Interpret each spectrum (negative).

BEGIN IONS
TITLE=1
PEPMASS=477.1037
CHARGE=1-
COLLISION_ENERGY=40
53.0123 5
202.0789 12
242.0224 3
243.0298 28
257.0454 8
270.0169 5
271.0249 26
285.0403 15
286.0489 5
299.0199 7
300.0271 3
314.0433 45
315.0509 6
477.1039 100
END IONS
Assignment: Putatively Isorhamnetin-3-O-glucoside (C22H22O12, [M-H]-): c12cc(O)cc(O)c1c(=O)c(OC1OC(CO)C(O)C(O)C1O)c(-c1ccc(O)c(OC)c1)o2 Isomers are not excluded. RT = 1.0 min.
Peaks:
- 243.0298 C13H7O5-
- 257.0454 C14H9O5-
- 285.0403 C15H9O6- (loss of C7H12O6)
- 286.0489 C15H10O6-•
- 314.0433 C16H10O7-•
- 315.0509 C16H11O7- (loss of C6H10O5)
- 477.1039 C22H21O12- (precursor)

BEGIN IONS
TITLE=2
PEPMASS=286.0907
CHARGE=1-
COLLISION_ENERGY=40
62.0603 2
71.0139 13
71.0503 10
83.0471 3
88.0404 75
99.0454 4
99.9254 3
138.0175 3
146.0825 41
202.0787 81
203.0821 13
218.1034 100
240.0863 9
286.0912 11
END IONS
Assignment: The ion is C10H17NNaO7-. Class: Organooxygen compounds. Another ion of the same compound would help confirm this. Confidence 0.93. RT = 0.8 min.
Peaks:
- 71.0139 C3H3O2-
- 71.0503 C4H7O-
- 88.0404 C3H6NO2- (loss of C7H11NaO5)
- 146.0825 C6H12NO3- (loss of C4H5NaO4)
- 218.1034 C9H16NO5- (loss of CHNaO2)
- 240.0863 C9H15NNaO5- (loss of CH2O2)
- 286.0912 C10H17NNaO7- (precursor)

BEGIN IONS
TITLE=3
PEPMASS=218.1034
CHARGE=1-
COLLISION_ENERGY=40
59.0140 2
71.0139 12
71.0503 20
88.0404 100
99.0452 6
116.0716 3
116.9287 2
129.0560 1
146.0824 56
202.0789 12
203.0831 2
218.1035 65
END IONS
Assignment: Putatively pantothenic acid (C9H17NO5, [M-H]-): CC(C)(CO)C(O)C(=O)NCCC(=O)O A positional isomer or stereoisomer could give the same spectrum. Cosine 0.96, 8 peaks. Possibly an in-source product of scan 2. RT = 0.8 min.
Peaks:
- 59.0140 C2H3O2- acetate or sugar cross-ring ion
- 71.0139 C3H3O2- (loss of C6H13NO3)
- 71.0503 C4H7O- (*C(C)(C)CO)
- 88.0404 C3H6NO2- (loss of C6H10O3)
- 99.0452 C5H7O2- (loss of C4H9NO3)
- 116.0716 C5H10NO2- (loss of C4H6O3)
- 129.0560 C6H9O3- (*C(=O)C(O)C(C)(C)CO)
- 146.0824 C6H12NO3- (*NC(=O)C(O)C(C)(C)CO)
- 218.1035 C9H16NO5- (precursor)

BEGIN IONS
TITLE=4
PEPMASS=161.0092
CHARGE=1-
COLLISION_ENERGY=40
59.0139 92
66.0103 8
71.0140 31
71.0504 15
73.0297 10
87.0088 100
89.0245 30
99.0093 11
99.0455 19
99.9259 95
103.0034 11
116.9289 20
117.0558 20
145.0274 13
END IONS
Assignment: The ion is C5H5O6-. Confidence 1.00. RT = 1.2 min.
Peaks:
- 59.0139 C2H3O2- (loss of C3H2O4)
- 71.0140 C3H3O2- (loss of C2H2O4)
- 73.0297 C3H5O2- (loss of C2O4)
- 87.0088 C3H3O3- (loss of C2H2O3)
- 89.0245 C3H5O3- (loss of C2O3)
- 99.0093 C4H3O3- (loss of CH2O3)
- 103.0034 C3H3O4- (loss of C2H2O2)

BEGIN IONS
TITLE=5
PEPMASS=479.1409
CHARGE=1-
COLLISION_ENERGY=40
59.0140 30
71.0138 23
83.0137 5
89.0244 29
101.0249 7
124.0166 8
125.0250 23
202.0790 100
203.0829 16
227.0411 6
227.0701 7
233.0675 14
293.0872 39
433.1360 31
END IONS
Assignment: The ion is C19H27O14-. Confidence 1.00. RT = 1.6 min.
Peaks:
- 59.0140 C2H3O2-
- 71.0138 C3H3O2-
- 83.0137 C4H3O2-
- 89.0244 C3H5O3-
- 101.0249 C4H5O3-
- 125.0250 C6H5O3-
- 227.0411 C6H11O9-
- 233.0675 C9H13O7-
- 293.0872 C11H17O9- (loss of C8H10O5)
- 433.1360 C18H25O12- (loss of CH2O2)

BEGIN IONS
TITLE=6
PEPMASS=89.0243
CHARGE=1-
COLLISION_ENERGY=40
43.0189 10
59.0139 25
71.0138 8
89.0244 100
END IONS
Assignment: The ion is C3H5O3-. Confidence 1.00. RT = 0.8 min.
Peaks:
- 43.0189 C2H3O- (loss of CH2O2)
- 59.0139 C2H3O2- (loss of CH2O)
- 71.0138 C3H3O2- (loss of H2O)
- 89.0244 C3H5O3- (precursor)

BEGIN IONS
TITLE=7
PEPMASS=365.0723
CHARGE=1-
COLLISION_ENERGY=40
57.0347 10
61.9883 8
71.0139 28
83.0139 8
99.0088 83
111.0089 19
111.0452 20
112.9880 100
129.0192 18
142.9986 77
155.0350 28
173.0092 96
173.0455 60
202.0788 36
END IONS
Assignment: Ion C13H17O12-, likely [M-H]- of C13H18O12; structure open. Confidence 0.97. RT = 0.8 min.
Peaks:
- 57.0347 C3H5O-
- 71.0139 C3H3O2-
- 83.0139 C4H3O2-
- 99.0088 C4H3O3-
- 111.0089 C5H3O3-
- 111.0452 C6H7O2-
- 112.9880 C4HO4-
- 129.0192 C5H5O4-
- 142.9986 C5H3O5-
- 155.0350 C7H7O4-
- 173.0092 C6H5O6- (loss of C7H12O6)
- 173.0455 C7H9O5- (loss of C6H8O7)

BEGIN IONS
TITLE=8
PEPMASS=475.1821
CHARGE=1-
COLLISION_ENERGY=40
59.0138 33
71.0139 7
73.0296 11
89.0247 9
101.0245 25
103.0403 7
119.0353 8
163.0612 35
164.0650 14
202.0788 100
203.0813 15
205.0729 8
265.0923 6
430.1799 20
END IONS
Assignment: The ion is C21H31O12-. Confidence 1.00. RT = 1.3 min.
Peaks:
- 59.0138 C2H3O2-
- 71.0139 C3H3O2-
- 73.0296 C3H5O2-
- 89.0247 C3H5O3-
- 101.0245 C4H5O3-
- 103.0403 C4H7O3-
- 119.0353 C4H7O4-
- 163.0612 C6H11O5-
- 265.0923 C10H17O8-

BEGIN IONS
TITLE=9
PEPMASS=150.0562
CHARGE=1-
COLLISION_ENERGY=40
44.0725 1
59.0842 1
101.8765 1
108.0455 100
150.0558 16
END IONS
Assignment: Ion C8H8NO2-, likely [M-H]- of C8H9NO2; structure open. Confidence 0.98. RT = 0.8 min.
Peaks:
- 108.0455 C6H6NO- (loss of C2H2O)
- 150.0558 C8H8NO2- (precursor)
Candidates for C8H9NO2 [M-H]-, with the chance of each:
- 2-Acetamidophenol, CC(=O)Nc1ccccc1O, p=0.12
- none of these, p=0.88

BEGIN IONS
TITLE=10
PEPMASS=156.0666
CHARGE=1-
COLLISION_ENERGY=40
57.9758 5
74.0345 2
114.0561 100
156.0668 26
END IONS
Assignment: Ion C7H10NO3-, likely [M-H]- of C7H11NO3; structure open. Confidence 0.98. RT = 1.7 min.
Peaks:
- 114.0561 C5H8NO2- (loss of C2H2O)
- 156.0668 C7H10NO3- (precursor)
Candidates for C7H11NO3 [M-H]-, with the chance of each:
- N-acetylproline, CC(=O)N1CCCC1C(=O)O, p=0.49
- none of these, p=0.51

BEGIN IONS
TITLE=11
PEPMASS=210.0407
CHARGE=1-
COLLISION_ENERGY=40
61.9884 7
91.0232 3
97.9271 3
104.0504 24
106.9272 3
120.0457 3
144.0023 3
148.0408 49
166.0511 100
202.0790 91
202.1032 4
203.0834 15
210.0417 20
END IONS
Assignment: Ion C9H8NO5-, likely [M-H]- of C9H9NO5; structure open. Confidence 0.90. RT = 1.2 min.
Peaks:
- 104.0504 C7H6N- (loss of C2H2O5)
- 148.0408 C8H6NO2- (loss of CH2O3)
- 166.0511 C8H8NO3- (loss of CO2)
- 210.0417 C9H8NO5- (precursor)
Candidates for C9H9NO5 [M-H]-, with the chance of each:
- Betalamic acid, O=CC=C1C=C(C(=O)O)NC(C(=O)O)C1, p=0.07
- O=C(O)C(=O)C=CC1=CNC(C(=O)O)C1, p=0.06
- O=CC(C(=O)O)=C1C=CNC(C(=O)O)C1, p=0.05
- none of these, p=0.82

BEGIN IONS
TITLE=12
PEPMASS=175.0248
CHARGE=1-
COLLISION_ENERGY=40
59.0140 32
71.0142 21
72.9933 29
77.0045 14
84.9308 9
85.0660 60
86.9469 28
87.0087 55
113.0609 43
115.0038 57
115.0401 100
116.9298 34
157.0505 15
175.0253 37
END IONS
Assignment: The ion is C6H7O6-. Confidence 1.00. RT = 1.4 min.
Peaks:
- 59.0140 C2H3O2- (loss of C4H4O4)
- 71.0142 C3H3O2- (loss of C3H4O4)
- 72.9933 C2HO3- (loss of C4H6O3)
- 87.0087 C3H3O3- (loss of C3H4O3)
- 115.0038 C4H3O4- (loss of C2H4O2)
- 175.0253 C6H7O6- (precursor)

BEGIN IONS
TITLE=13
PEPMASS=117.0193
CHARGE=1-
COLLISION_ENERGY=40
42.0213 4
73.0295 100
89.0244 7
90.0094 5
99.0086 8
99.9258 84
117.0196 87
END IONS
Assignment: The ion is C4H5O4-. Confidence 1.00. RT = 1.4 min.
Peaks:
- 73.0295 C3H5O2- (loss of CO2)
- 89.0244 C3H5O3- (loss of CO)
- 99.0086 C4H3O3- (loss of H2O)
- 117.0196 C4H5O4- (precursor)

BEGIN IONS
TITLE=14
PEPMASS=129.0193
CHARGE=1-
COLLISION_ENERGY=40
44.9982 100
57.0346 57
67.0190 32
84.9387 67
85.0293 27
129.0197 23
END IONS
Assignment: Ion C5H5O4-, likely [M-H]- of C5H6O4; structure open. Confidence 0.96. RT = 1.4 min.
Peaks:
- 44.9982 CHO2- (loss of C4H4O2)
- 57.0346 C3H5O- (loss of C2O3)
- 67.0190 C4H3O- (loss of CH2O3)
- 85.0293 C4H5O2- (loss of CO2)
- 129.0197 C5H5O4- (precursor)
Candidates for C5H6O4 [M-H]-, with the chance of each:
- O=C(O)C(O)=CC=CO (in silico), p=0.14
- 4-formyloxybut-2-enoic acid, O=COCC=CC(=O)O, p=0.09
- O=C1CCC(C(=O)O)O1, p=0.04
- 5-hydroxy-5-(hydroxymethyl)furan-2-one, O=C1C=CC(O)(CO)O1, p=0.03
- none of these, p=0.70

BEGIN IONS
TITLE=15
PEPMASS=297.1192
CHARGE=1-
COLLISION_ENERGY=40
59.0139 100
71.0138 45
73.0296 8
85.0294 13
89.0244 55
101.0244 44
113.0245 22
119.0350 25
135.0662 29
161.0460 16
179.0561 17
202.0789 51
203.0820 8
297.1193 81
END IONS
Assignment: Ion C11H21O9-, likely [M-H]- of C11H22O9; structure open. Confidence 0.97. RT = 1.9 min.
Peaks:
- 59.0139 C2H3O2-
- 71.0138 C3H3O2-
- 73.0296 C3H5O2-
- 85.0294 C4H5O2-
- 89.0244 C3H5O3-
- 101.0244 C4H5O3- (loss of C7H16O6)
- 113.0245 C5H5O3- (loss of C6H16O6)
- 119.0350 C4H7O4- (loss of C7H14O5)
- 135.0662 C5H11O4- (loss of C6H10O5)
- 161.0460 C6H9O5- (loss of C5H12O4)
- 179.0561 C6H11O6- (loss of C5H10O3)
- 297.1193 C11H21O9- (precursor)

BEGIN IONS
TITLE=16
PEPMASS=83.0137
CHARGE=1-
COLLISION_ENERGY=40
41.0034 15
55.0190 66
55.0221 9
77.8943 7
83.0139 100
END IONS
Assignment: The ion is C4H3O2-. Confidence 0.98. RT = 0.9 min.
Peaks:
- 41.0034 C2HO- (loss of C2H2O)
- 55.0190 C3H3O- (loss of CO)
- 83.0139 C4H3O2- (precursor)

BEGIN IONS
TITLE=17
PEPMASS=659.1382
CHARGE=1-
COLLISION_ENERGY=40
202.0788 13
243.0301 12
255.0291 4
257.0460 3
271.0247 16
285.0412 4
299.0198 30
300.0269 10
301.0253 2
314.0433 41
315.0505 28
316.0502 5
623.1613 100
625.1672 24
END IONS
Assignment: Neutral formula C28H32O16 ([M+Cl]-); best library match isorhamnetin-3-O-rutinoside, SMILES COc1cc(-c2oc3cc(O)cc(O)c3c(=O)c2OC2OC(COC3OC(C)C(O)C(O)C3O)C(O)C(O)C2O)ccc1O. No standard was run, so an isomer is possible. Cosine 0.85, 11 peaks. RT = 1.4 min.
Peaks:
- 243.0301 C13H7O5-
- 257.0460 C14H9O5-
- 285.0412 C15H9O6-
- 300.0269 C15H8O7-•
- 314.0433 C16H10O7-•
- 315.0505 C16H11O7-
- 623.1613 C28H31O16- (loss of HCl)

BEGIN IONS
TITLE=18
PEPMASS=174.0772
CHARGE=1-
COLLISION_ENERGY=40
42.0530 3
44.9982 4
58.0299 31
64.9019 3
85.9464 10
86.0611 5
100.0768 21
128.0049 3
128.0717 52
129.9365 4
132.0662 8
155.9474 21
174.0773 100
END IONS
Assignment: The ion is C7H12NO4-. Confidence 1.00. RT = 1.8 min.
Peaks:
- 44.9982 CHO2- (loss of C6H11NO2)
- 58.0299 C2H4NO- (loss of C5H8O3)
- 86.0611 C4H8NO- (loss of C3H4O3)
- 100.0768 C5H10NO- (loss of C2H2O3)
- 128.0717 C6H10NO2- (loss of CH2O2)
- 132.0662 C5H10NO3- (loss of C2H2O)
- 174.0773 C7H12NO4- (precursor)

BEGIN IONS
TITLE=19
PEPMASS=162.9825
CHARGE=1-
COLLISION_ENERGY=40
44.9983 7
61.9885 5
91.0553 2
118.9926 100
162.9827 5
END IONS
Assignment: [M-H]- of C3HF5O2: PFPrA, O=C(O)C(F)(F)C(F)(F)F. Confidence 0.93. RT = 0.9 min.
Peaks:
- 118.9926 C2F5- (loss of CO2)
- 162.9827 C3F5O2- (precursor)
Candidates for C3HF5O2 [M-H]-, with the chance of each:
- PFPrA, O=C(O)C(F)(F)C(F)(F)F, p=0.93
- none of these, p=0.07

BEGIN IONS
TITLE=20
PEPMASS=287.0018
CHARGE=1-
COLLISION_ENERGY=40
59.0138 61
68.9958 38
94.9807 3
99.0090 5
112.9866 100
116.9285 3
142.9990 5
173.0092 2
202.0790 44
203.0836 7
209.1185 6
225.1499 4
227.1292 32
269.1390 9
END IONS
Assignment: The ion is C8H8NaO10-. Another ion of the same compound would help confirm this. Confidence 0.91. RT = 0.9 min.
Peaks:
- 59.0138 C2H3O2-
- 68.9958 CH2NaO2-
- 99.0090 C4H3O3- (loss of C4H5NaO7)
- 112.9866 C2H2NaO4- (loss of C6H6O6)
- 142.9990 C5H3O5- (loss of C3H5NaO5)

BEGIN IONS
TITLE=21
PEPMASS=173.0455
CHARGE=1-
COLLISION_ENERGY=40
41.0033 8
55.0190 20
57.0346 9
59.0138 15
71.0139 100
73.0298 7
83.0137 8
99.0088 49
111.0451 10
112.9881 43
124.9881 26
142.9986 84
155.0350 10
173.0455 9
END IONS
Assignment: The ion is C7H9O5-. Confidence 1.00. RT = 0.8 min.
Peaks:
- 41.0033 C2HO- (loss of C5H8O4)
- 55.0190 C3H3O- (loss of C4H6O4)
- 57.0346 C3H5O- (loss of C4H4O4)
- 59.0138 C2H3O2- (loss of C5H6O3)
- 71.0139 C3H3O2- (loss of C4H6O3)
- 73.0298 C3H5O2- (loss of C4H4O3)
- 83.0137 C4H3O2- (loss of C3H6O3)
- 99.0088 C4H3O3- (loss of C3H6O2)
- 111.0451 C6H7O2- (loss of CH2O3)
- 112.9881 C4HO4- (loss of C3H8O)
- 142.9986 C5H3O5- (loss of C2H6)
- 155.0350 C7H7O4- (loss of H2O)
- 173.0455 C7H9O5- (precursor)

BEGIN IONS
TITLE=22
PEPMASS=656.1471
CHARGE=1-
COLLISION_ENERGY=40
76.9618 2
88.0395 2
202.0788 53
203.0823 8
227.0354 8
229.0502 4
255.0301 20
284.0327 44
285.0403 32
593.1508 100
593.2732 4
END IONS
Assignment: Formula C27H31NO18 ([M-H]-), rings plus double bonds: 13. No structure assigned. RT = 1.5 min.
Peaks:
- 227.0354 C13H7O4-
- 284.0327 C15H8O6-•
- 285.0403 C15H9O6-

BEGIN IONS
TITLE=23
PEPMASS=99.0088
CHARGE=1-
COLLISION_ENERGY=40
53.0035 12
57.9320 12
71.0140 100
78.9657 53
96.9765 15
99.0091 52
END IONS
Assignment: The ion is C4H3O3-. Possibly formed in the source. Confidence 1.00. RT = 1.6 min.
Peaks:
- 53.0035 C3HO- (loss of CH2O2)
- 71.0140 C3H3O2- (loss of CO)
- 99.0091 C4H3O3- (precursor)

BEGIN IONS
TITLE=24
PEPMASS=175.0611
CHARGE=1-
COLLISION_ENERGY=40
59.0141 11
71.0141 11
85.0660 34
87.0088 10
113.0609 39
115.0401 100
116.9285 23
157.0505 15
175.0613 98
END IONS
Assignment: Neutral formula C7H12O5 ([M-H]-); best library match 2-Isopropylmalic acid, SMILES CC(C)C(O)(CC(=O)O)C(=O)O. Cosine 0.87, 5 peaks. RT = 1.2 min.
Peaks:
- 59.0141 C2H3O2- acetate or sugar cross-ring ion
- 85.0660 C5H9O- (loss of C2H2O4)
- 113.0609 C6H9O2- (loss of CH2O3)
- 115.0401 C5H7O3- (*C(O)(C(=O)O)C(C)C)
- 157.0505 C7H9O4- (loss of H2O)
- 175.0613 C7H11O5- (precursor)

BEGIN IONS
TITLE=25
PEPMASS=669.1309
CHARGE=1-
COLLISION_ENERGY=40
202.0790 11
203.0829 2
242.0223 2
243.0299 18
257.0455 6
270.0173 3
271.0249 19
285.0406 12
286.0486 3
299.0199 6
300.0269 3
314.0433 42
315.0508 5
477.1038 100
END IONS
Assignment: Ion formula probably C28H29O19-. Confidence 0.64. RT = 0.9 min.
Peaks:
- 243.0299 C13H7O5-
- 257.0455 C14H9O5-
- 285.0406 C15H9O6-
- 314.0433 C16H10O7-•
- 315.0508 C16H11O7-
- 477.1038 C22H21O12- (loss of C6H8O7)

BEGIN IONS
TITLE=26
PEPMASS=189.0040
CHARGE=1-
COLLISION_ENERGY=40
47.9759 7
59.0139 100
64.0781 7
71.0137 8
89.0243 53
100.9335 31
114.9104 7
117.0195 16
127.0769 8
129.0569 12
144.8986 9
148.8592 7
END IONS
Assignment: The ion is C6H5O7-. Another ion of the same compound would help confirm this. Confidence 0.92. RT = 1.2 min.
Peaks:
- 59.0139 C2H3O2- (loss of C4H2O5)
- 71.0137 C3H3O2- (loss of C3H2O5)
- 89.0243 C3H5O3- (loss of C3O4)
- 117.0195 C4H5O4- (loss of C2O3)

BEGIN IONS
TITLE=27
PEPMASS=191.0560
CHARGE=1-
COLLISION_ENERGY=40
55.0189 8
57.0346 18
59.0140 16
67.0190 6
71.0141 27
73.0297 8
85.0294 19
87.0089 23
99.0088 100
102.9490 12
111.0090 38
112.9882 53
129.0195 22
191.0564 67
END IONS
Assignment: Ion C7H11O6-, likely [M-H]- of C7H12O6; structure open. Confidence 0.96. RT = 0.8 min.
Peaks:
- 55.0189 C3H3O- (loss of C4H8O5)
- 57.0346 C3H5O- (loss of C4H6O5)
- 59.0140 C2H3O2- (loss of C5H8O4)
- 67.0190 C4H3O- (loss of C3H8O5)
- 71.0141 C3H3O2- (loss of C4H8O4)
- 73.0297 C3H5O2- (loss of C4H6O4)
- 85.0294 C4H5O2- (loss of C3H6O4)
- 87.0089 C3H3O3- (loss of C4H8O3)
- 99.0088 C4H3O3- (loss of C3H8O3)
- 111.0090 C5H3O3- (loss of C2H8O3)
- 112.9882 C4HO4- (loss of C3H10O2)
- 129.0195 C5H5O4- (loss of C2H6O2)
- 191.0564 C7H11O6- (precursor)
Candidates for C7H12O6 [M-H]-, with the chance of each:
- 3,4,5-trihydroxy-6-methyloxane-2-carboxylic acid, CC1OC(C(=O)O)C(O)C(O)C1O, p=0.07
- 3,5-dihydroxy-6-(hydroxymethyl)-4-methoxyoxan-2-one, COC1C(O)C(=O)OC(CO)C1O, p=0.05
- COC1C(O)C(CO)OC2(O)OC12, p=0.05
- CC(O)C1OC(=O)C(O)C(O)C1O (in silico), p=0.05
- none of these, p=0.78

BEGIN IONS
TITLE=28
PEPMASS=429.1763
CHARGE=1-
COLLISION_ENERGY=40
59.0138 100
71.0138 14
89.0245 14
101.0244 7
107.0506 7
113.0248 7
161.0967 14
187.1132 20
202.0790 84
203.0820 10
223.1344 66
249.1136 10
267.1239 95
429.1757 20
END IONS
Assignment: Ion C20H29O10-, likely [M-H]- of C20H30O10; structure open. Confidence 0.95. RT = 1.4 min.
Peaks:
- 59.0138 C2H3O2-
- 71.0138 C3H3O2-
- 89.0245 C3H5O3-
- 101.0244 C4H5O3-
- 107.0506 C7H7O-
- 113.0248 C5H5O3-
- 161.0967 C11H13O-
- 187.1132 C13H15O-
- 223.1344 C13H19O3-
- 249.1136 C14H17O4- (loss of C6H12O6)
- 267.1239 C14H19O5- (loss of C6H10O5)
- 429.1757 C20H29O10- (precursor)

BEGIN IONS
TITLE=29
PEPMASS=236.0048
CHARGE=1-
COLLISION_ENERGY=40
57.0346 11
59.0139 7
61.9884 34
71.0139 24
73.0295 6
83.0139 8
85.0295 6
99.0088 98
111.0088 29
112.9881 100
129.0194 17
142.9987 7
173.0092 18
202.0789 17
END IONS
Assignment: The ion is best explained as C6H6NO9-. RT = 0.8 min.
Peaks:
- 57.0346 C3H5O- (loss of C3HNO8)
- 59.0139 C2H3O2- (loss of C4H3NO7)
- 71.0139 C3H3O2- (loss of C3H3NO7)
- 73.0295 C3H5O2- (loss of C3HNO7)
- 83.0139 C4H3O2- (loss of C2H3NO7)
- 85.0295 C4H5O2- (loss of C2HNO7)
- 99.0088 C4H3O3- (loss of C2H3NO6)
- 111.0088 C5H3O3- (loss of CH3NO6)
- 112.9881 C4HO4- (loss of C2H5NO5)
- 129.0194 C5H5O4- (loss of CHNO5)
- 142.9987 C5H3O5- (loss of CH3NO4)

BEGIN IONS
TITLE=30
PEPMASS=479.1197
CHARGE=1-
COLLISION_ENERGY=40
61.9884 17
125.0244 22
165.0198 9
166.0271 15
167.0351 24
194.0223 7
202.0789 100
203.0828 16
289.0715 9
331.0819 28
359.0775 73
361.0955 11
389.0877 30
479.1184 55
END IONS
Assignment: The ion is C22H23O12-. Confidence 1.00. RT = 1.3 min.
Peaks:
- 125.0244 C6H5O3-
- 165.0198 C8H5O4-
- 166.0271 C8H6O4-•
- 167.0351 C8H7O4-
- 289.0715 C15H13O6- (loss of C7H10O6)
- 331.0819 C17H15O7- (loss of C5H8O5)
- 359.0775 C18H15O8- (loss of C4H8O4)
- 389.0877 C19H17O9- (loss of C3H6O3)
- 479.1184 C22H23O12- (precursor)

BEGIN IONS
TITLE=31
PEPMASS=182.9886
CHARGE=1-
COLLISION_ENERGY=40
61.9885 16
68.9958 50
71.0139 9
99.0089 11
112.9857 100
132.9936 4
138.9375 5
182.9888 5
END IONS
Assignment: The ion is C3HF6O2-. Class: Organooxygen compounds. Confidence 0.99. RT = 0.8 min.
Peaks:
- 68.9958 CF3- (loss of C2HF3O2)
- 112.9857 C2F3O2- (loss of CHF3)
- 182.9888 C3HF6O2- (precursor)

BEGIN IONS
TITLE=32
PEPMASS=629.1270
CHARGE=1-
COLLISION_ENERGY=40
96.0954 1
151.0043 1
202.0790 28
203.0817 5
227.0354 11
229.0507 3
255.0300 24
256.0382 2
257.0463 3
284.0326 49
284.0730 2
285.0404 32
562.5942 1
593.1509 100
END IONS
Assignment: [M+Cl]-, C27H30O15, CC1OC(OCC2OC(Oc3c(-c4ccc(O)cc4)oc4cc(O)cc(O)c4c3=O)C(O)C(O)C2O)C(O)C(O)C1O, kaempferol-3-O-rutinoside [level 2] The spectrum does not separate it from Kaempferol-7-O-neohesperidoside (CC1OC(OC2C(Oc3c(-c4ccc(O)cc4)oc4cc(O)cc(O)c4c3=O)OC(CO)C(O)C2O)C(O)C(O)C1O). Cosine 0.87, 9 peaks. RT = 1.5 min.
Peaks:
- 227.0354 C13H7O4-
- 229.0507 C13H9O4-
- 257.0463 C14H9O5-
- 284.0326 C15H8O6-•
- 285.0404 C15H9O6-
- 593.1509 C27H29O15- (loss of HCl)

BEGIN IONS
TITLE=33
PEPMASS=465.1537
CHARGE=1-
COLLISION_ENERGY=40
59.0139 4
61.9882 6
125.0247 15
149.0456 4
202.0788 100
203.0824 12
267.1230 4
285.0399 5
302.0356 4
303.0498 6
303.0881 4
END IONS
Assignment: Ion C20H30ClO10-, likely [M+Cl]- of C20H30O10; structure open. Another ion of the same compound would help confirm this. Confidence 0.90. RT = 1.4 min.
Peaks:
- 59.0139 C2H3O2-
- 125.0247 C6H5O3-
- 149.0456 C5H9O5-
- 303.0498 C9H16ClO9- (loss of C11H14O)

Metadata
Acquired on: Thermo Orbitrap Exploris 240
Sample metadata: run type: pooled QC; treatment factor: No Treatment; chromatography: HILIC; Acquity BEH (50 mm length × 2.1 mm i.d. 1.7 µm particle size); material: Plant; tissue factor: Pooled Sample
Data set: Untargeted analysis of Gastrolobium bilobum
